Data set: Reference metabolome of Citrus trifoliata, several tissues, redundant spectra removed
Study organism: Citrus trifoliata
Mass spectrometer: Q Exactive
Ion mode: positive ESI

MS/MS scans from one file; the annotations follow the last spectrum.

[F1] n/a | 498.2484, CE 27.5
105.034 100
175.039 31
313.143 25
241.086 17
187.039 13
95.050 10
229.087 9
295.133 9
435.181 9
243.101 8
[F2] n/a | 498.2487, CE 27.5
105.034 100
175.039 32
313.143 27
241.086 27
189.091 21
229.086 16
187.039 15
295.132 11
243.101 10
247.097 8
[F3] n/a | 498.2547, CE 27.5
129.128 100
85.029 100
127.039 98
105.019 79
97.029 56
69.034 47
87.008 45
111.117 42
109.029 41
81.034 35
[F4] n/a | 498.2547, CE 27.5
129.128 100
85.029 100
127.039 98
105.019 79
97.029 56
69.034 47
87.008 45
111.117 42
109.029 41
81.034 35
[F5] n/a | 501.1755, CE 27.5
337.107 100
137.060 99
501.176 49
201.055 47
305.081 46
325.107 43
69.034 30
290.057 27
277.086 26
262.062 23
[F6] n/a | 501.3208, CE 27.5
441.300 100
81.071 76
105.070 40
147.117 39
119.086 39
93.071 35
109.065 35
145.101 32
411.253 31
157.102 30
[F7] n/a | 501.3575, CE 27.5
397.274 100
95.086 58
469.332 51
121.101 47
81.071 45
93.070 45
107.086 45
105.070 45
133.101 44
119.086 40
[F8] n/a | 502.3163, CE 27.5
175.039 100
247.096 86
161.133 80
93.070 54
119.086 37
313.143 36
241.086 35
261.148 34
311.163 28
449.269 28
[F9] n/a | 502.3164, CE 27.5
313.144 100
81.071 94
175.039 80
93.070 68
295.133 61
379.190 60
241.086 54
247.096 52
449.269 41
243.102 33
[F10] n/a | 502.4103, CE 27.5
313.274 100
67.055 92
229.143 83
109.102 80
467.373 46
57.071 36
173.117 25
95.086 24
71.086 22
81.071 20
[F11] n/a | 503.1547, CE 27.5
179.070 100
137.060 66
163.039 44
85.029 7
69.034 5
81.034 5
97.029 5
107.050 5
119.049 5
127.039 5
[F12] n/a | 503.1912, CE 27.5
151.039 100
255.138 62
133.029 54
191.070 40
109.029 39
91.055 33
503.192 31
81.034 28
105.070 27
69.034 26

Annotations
F1 (498.2484): C28H36NO7+; most likely C28H32O7 as [M+NH4]+. No structure assigned. Estimated probability 0.98.
F2 (498.2487): C28H36NO7+; most likely C28H32O7 as [M+NH4]+. No structure assigned. Likely class: Coumarins and derivatives.
F3 (498.2547): C21H40NO12+; most likely C21H36O12 as [M+NH4]+. No structure assigned. Estimated probability 0.96.
F4 (498.2547): C21H40NO12+; most likely C21H36O12 as [M+NH4]+. No structure assigned. Estimated probability 0.96.
F5 (501.1755): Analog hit: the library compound | COc1cc(C2Oc3c(OC)cc(C=CC(=O)OC4CC(O)(C(=O)O)CC(O)C4O)cc3C2CO)ccc1O | [M+H]+ | delta -46.0055 | -CH2O2. Formula C26H28O10, [M+H]+. The scaffold is a hypothesis.
F6 (501.3208): The ion is C30H45O6+.
F7 (501.3575): The ion is C31H49O5+.
F8 (502.3163): C29H44NO6+; most likely C29H40O6 as [M+NH4]+. No structure assigned.
F9 (502.3164): C29H44NO6+; most likely C29H40O6 as [M+NH4]+. No structure assigned. Likely class: Prenol lipids.
F10 (502.4103): Ion formula probably C28H56NO6+.
F11 (503.1547): The ion is C25H27O11+.
F12 (503.1912): The ion is C26H31O10+.
